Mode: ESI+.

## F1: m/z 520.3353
89.062 (108)
110.072 (22)
133.085 (205) "C6H13O3+"
134.091 (35)
175.102 (27)
175.988 (27)
177.113 (155) "C8H17O4+"
221.140 (40) "C10H21O5+"
295.073 (21)
318.859 (24)
338.814 (21)
342.819 (22)
369.871 (21)
371.235 (34)
427.179 (29)
428.817 (23)
433.478 (23)
439.470 (21)
453.950 (32)
459.272 (30)
498.496 (76)
503.231 (26)
503.307 (999) "C22H47O12+ loss of NH3"
504.311 (140)
505.318 (28)
507.494 (88)
508.020 (23)
520.334 (774) "C22H50NO12+ precursor"
Annotation: The ion is C22H50NO12+. Another ion of the same compound would help confirm this. Estimated probability 0.90. Eluted at 2.8 min.

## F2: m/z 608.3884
89.058 (69)
117.090 (27) "C6H13O2+"
133.088 (272) "C6H13O3+"
134.090 (21)
135.105 (25)
159.066 (20)
177.112 (129) "C8H17O4+"
266.178 (35) "C15H24NO3+"
302.121 (20)
327.199 (37)
351.076 (20)
368.047 (22)
397.241 (25)
428.870 (24)
430.813 (26)
431.823 (22)
459.281 (29) "C20H43O11+"
512.118 (38)
514.109 (22)
530.900 (27)
547.344 (29)
552.174 (27)
554.511 (20)
589.870 (24)
591.357 (573) "C26H55O14+ loss of NH3"
592.355 (124) "C25H54NO14+ loss of CH4"
593.363 (28)
608.386 (999) "C26H58NO14+ precursor"
Annotation: The ion is C26H58NO14+. Class: Organooxygen compounds. Estimated probability 1.00. Eluted at 2.9 min.

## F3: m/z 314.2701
95.084 (58) "C7H11+"
109.101 (49) "C8H13+"
164.124 (49)
177.142 (49)
177.162 (69)
192.982 (62)
196.175 (71)
234.148 (73)
244.860 (48)
248.241 (94)
249.222 (58) "C17H29O+ loss of CH7NO2"
258.220 (98)
258.892 (91)
259.887 (45)
261.242 (43) "C15H33O3+ loss of C3H3N"
269.918 (55)
270.890 (55)
276.229 (134)
276.916 (102)
278.249 (999) "C18H32NO+ loss of 2 H2O"
279.247 (234)
290.899 (85)
294.275 (56)
294.923 (158)
296.253 (110)
296.915 (46)
297.257 (88)
298.301 (67)
Annotation: The ion is C18H36NO3+. Estimated probability 0.91. Eluted at 4.5 min.

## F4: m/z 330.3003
86.061 (55) "C4H8NO+"
94.069 (93)
95.081 (83)
111.116 (66) "C8H15+"
125.098 (54)
193.943 (57)
223.074 (63)
228.228 (57)
241.081 (75)
262.241 (57)
264.269 (142) "C18H34N+ loss of CH6O3"
265.274 (62)
270.207 (63)
275.864 (55)
276.271 (70) "C19H34N+ loss of 3 H2O"
292.878 (62)
293.919 (64)
294.279 (999) "C19H36NO+ loss of 2 H2O"
295.287 (126)
299.907 (65)
306.897 (60)
310.919 (80)
312.292 (302) "C19H38NO2+ loss of H2O"
312.942 (81)
313.297 (98)
314.295 (61)
322.904 (68)
330.297 (176) "C19H40NO3+ precursor"
Annotation: The ion is C19H40NO3+. Estimated probability 0.91. Eluted at 5.0 min.

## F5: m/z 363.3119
85.101 (58) "C6H13+"
89.059 (257)
107.068 (65)
109.905 (19)
133.086 (111)
151.099 (99)
174.970 (65)
177.116 (207)
186.862 (34)
195.123 (578) "C8H19O5+"
196.130 (37)
262.052 (36)
271.914 (68)
281.245 (39) "C18H33O2+ loss of C2H10O3"
281.296 (44)
300.884 (154)
308.202 (65)
316.980 (48)
319.278 (68)
320.279 (72)
330.110 (38)
330.901 (44)
335.232 (46)
344.926 (47)
349.865 (51)
350.208 (15)
353.976 (21)
363.310 (999) "C20H43O5+ precursor"
Annotation: Likely formula C20H42O5 ([M+H]+, ion C20H43O5+). Class: Organooxygen compounds. Estimated probability 0.97. Eluted at 6.7 min.
Structure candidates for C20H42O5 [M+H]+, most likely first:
3,6,9,12-Tetraoxatetracosan-1-ol, CCCCCCCCCCCCOCCOCCOCCOCCO, p=42%
2-[2-[2-[2-(3-methylundecoxy)ethoxy]ethoxy]ethoxy]ethanol, CCCCCCCCC(C)CCOCCOCCOCCOCCO, p=5%
2-[2-[2-[2-(2-methylundecoxy)ethoxy]ethoxy]ethoxy]ethanol, CCCCCCCCCC(C)COCCOCCOCCOCCO, p=5%
2-[2-[2-(2-dodecan-5-yloxyethoxy)ethoxy]ethoxy]ethanol, CCCCCCCC(CCCC)OCCOCCOCCOCCO, p=5%
not listed, p=43%

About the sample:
Organism: Homo sapiens
Instrument: maXis
Study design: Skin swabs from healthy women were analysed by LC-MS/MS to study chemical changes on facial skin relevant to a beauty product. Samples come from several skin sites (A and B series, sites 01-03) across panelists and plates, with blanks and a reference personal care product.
Method: C18 reverse phase, ESI positive, maXis
Material: facial skin swab
Clinical group: healthy
Extract: ethanol-water 1:1
Title: Shiseido skin samples
Repository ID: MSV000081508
